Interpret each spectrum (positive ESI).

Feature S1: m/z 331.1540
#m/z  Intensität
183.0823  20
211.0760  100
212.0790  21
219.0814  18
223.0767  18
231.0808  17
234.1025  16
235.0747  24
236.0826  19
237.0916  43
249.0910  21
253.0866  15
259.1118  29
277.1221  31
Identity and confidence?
Ion C19H23O5+, likely [M+H]+ of C19H22O5; structure open. (p = 0.97). Elutes at 2.9 min.
Annotated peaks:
277.1221: C19H17O2+ loss of 3 H2O
259.1118: C19H15O+ loss of H8O4
253.0866: C16H13O3+ loss of C3H10O2
249.0910: C17H13O2+ loss of C2H10O3
237.0916: C16H13O2+ loss of C3H10O3
236.0826: C16H12O2+•
235.0747: C16H11O2+ loss of C3H12O3
231.0808: C17H11O+
219.0814: C16H11O+
211.0760: C14H11O2+
Possible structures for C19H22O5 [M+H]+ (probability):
Oc1ccc2cc1-c1cc(ccc1O)CC(O)C(O)CCC(O)C2 (13%)
Oc1ccc2cc1-c1cc(ccc1O)CC(O)C(O)CC(O)CC2 (5%)
other (82%)

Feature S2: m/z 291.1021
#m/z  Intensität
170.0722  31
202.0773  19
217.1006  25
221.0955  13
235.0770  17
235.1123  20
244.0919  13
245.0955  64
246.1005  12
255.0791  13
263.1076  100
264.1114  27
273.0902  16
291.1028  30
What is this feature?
The ion is C19H15O3+. (p = 1.00). Elutes at 3.0 min.
Annotated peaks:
291.1028: C19H15O3+ (precursor)
273.0902: C19H13O2+ loss of H2O
263.1076: C18H15O2+ loss of CO
255.0791: C19H11O+ loss of 2 H2O
245.0955: C18H13O+ loss of CH2O2
235.1123: C17H15O+ loss of C2O2
235.0770: C16H11O2+ loss of C3H4O
221.0955: C16H13O+ loss of C3H2O2
217.1006: C17H13+ loss of C2H2O3
202.0773: C16H10+•
170.0722: C12H10O+•

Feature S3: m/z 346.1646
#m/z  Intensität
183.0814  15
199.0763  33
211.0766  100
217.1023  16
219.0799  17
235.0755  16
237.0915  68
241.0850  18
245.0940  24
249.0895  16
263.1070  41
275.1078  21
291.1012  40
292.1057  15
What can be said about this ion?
Ion C19H24NO5+, likely [M+NH4]+ of C19H20O5; structure open. (p = 0.94). Elutes at 3.0 min.
Annotated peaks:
275.1078: C19H15O2+ loss of H9NO3
263.1070: C18H15O2+ loss of CH9NO3
249.0895: C17H13O2+ loss of C2H11NO3
241.0850: C15H13O3+
237.0915: C16H13O2+
235.0755: C16H11O2+
219.0799: C16H11O+
217.1023: C17H13+
211.0766: C14H11O2+
199.0763: C13H11O2+
183.0814: C13H11O+
Possible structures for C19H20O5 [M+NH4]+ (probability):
O=C1CCc2ccc(O)c(c2)-c2cc(ccc2O)CC(O)C(O)C1 (20%)
Casuarinondiol, O=C1CCC(O)Cc2ccc(O)c(c2)-c2cc(ccc2O)CC1O (12%)
other (68%)

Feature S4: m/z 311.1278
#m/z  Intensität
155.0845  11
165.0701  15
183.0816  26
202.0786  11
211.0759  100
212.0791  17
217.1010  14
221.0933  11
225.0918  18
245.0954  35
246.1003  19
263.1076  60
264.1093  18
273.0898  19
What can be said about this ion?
Tentative composition C19H19O4+. (p = 0.84). Elutes at 3.2 min.
Annotated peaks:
263.1076: C18H15O2+ loss of CH4O2
245.0954: C18H13O+ loss of CH6O3
225.0918: C15H13O2+ loss of C4H6O2
217.1010: C17H13+ loss of C2H6O4
211.0759: C14H11O2+
202.0786: C16H10+•
183.0816: C13H11O+
165.0701: C13H9+
155.0845: C12H11+

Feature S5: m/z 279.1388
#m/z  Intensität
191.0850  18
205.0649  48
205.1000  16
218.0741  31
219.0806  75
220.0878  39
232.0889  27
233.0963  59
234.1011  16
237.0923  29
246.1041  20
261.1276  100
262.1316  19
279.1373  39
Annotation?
The ion is C19H19O2+. (p = 0.99). Elutes at 3.2 min.
Annotated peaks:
279.1373: C19H19O2+ (precursor)
261.1276: C19H17O+ loss of H2O
246.1041: C18H14O+•
237.0923: C16H13O2+ loss of C3H6
233.0963: C17H13O+ loss of C2H6O
232.0889: C17H12O+•
220.0878: C16H12O+•
219.0806: C16H11O+ loss of C3H8O
218.0741: C16H10O+•
205.1000: C16H13+ loss of C3H6O2
205.0649: C15H9O+ loss of C4H10O
191.0850: C15H11+ loss of C4H8O2

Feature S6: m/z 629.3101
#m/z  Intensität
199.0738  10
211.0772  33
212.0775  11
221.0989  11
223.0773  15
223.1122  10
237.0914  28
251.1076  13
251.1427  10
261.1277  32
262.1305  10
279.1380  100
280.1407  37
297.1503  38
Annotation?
The ion is C38H45O8+. (p = 0.99). Elutes at 3.2 min.
Annotated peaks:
297.1503: C19H21O3+
279.1380: C19H19O2+
261.1277: C19H17O+
251.1427: C18H19O+
251.1076: C17H15O2+
237.0914: C16H13O2+
223.1122: C16H15O+

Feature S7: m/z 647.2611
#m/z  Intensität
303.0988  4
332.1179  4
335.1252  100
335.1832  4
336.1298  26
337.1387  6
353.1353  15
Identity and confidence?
The ion is C38H40NaO8+. (p = 0.97). Elutes at 3.7 min.
Annotated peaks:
353.1353: C19H22NaO5+
335.1832: C17H28NaO5+
335.1252: C19H20NaO4+
303.0988: C18H16NaO3+

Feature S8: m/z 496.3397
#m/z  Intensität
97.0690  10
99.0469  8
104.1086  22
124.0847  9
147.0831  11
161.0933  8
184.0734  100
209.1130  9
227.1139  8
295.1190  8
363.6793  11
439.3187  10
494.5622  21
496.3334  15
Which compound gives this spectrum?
The ion is C24H51NO7P+. (p = 0.99). Elutes at 6.3 min.
Annotated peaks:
439.3187: C22H48O6P+ loss of C2H3NO
184.0734: C5H15NO4P+

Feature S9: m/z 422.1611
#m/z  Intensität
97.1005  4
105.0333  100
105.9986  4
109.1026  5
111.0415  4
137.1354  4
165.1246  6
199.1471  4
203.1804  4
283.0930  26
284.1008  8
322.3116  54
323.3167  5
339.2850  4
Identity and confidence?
Ion C24H24NO6+, likely [M+NH4]+ of C24H20O6; structure open. (p = 0.95). Elutes at 6.3 min.
Annotated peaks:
199.1471: C15H19+
105.0333: C7H5O+
Possible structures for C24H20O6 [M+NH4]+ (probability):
Glyceryl tribenzoate, O=C(OCC(COC(=O)c1ccccc1)OC(=O)c1ccccc1)c1ccccc1 (43%)
CC1=C(C)C(=O)C(COC(=O)c2ccccc2)=C(COC(=O)c2ccccc2)C1=O (4%)
3,3-dibenzoyloxypropyl benzoate, O=C(OCCC(OC(=O)c1ccccc1)OC(=O)c1ccccc1)c1ccccc1 (3%)
other (50%)

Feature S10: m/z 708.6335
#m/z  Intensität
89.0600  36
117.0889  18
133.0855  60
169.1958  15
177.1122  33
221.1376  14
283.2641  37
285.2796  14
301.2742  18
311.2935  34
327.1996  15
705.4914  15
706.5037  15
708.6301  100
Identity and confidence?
Ion C40H86NO8+, likely [M+NH4]+ of C40H82O8; structure open. (p = 0.91). Elutes at 8.7 min.
Annotated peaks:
708.6301: C40H86NO8+ (precursor)
327.1996: C14H31O8+
311.2935: C20H39O2+
301.2742: C18H37O3+
285.2796: C18H37O2+
283.2641: C18H35O2+
169.1958: C12H25+
Possible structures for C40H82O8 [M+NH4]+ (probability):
CCCCCCCCCCCCCCOCCOCCOCCOCCOCCOCCOCCOCCCCCCCCCCCC (in silico) (15%)
other (85%)

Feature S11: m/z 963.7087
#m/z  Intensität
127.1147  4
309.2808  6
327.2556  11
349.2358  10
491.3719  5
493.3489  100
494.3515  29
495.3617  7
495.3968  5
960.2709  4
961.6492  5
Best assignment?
The ion is C54H100NaO12+. (p = 0.99). Elutes at 8.8 min.
Annotated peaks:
309.2808: C20H37O2+

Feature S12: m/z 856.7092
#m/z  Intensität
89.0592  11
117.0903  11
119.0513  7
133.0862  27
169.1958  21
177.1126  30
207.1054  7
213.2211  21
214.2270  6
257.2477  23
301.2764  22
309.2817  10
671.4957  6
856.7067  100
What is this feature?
The ion is C46H98NO12+. (p = 0.90). Elutes at 9.4 min.
Annotated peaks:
856.7067: C46H98NO12+ (precursor)
671.4957: C34H71O12+
301.2764: C21H35N+•
257.2477: C16H33O2+
213.2211: C14H29O+
207.1054: C15H13N+•
169.1958: C12H25+
117.0903: C6H13O2+

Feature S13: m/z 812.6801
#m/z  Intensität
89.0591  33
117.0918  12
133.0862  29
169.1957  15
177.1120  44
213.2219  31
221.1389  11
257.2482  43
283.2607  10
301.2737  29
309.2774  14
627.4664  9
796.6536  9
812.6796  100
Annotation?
The ion is C44H94NO11+. (p = 0.92). Elutes at 9.5 min.
Annotated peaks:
812.6796: C44H94NO11+ (precursor)
796.6536: C43H90NO11+ loss of CH4
627.4664: C32H67O11+
309.2774: C20H37O2+
301.2737: C18H37O3+
257.2482: C16H33O2+
213.2219: C14H29O+
169.1957: C12H25+
117.0918: C6H13O2+

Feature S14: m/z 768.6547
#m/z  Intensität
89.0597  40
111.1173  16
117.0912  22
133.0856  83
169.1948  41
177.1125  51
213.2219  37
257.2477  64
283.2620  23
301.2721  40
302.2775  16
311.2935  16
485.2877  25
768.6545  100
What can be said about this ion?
Ion C42H90NO10+, likely [M+NH4]+ of C42H86O10; structure open. Class: Organooxygen compounds. (p = 0.93). Elutes at 9.5 min.
Annotated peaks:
768.6545: C42H90NO10+ (precursor)
311.2935: C20H39O2+
301.2721: C18H37O3+
283.2620: C18H35O2+
257.2477: C16H33O2+
213.2219: C14H29O+
169.1948: C12H25+
117.0912: C6H13O2+
111.1173: C8H15+
Possible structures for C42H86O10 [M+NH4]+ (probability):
CCCCCCCCCCCCOCCOCCOCCOCCOCCOCCOCCOCCOCCOCCCCCCCCCCCC (48%)
CCCCCCCCCCCCCCCCCCCCCCCCOCCOCCOCCOCCOCCOCCOCCOCCOCCO (5%)
other (47%)

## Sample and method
Organism: Homo sapiens
Mass spectrometer: maXis
Preparation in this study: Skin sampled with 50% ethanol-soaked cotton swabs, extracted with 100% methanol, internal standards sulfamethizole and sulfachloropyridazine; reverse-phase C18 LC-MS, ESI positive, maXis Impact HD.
Sample: extract: methanol 100%; method: reverse phase C18, ESI positive, maXis Impact HD; clinical group: transplant recipients, chronic illness; time: clinic visit; side: Right; material: hand skin swab; treatment: immunosuppressant therapy after organ transplant
Project: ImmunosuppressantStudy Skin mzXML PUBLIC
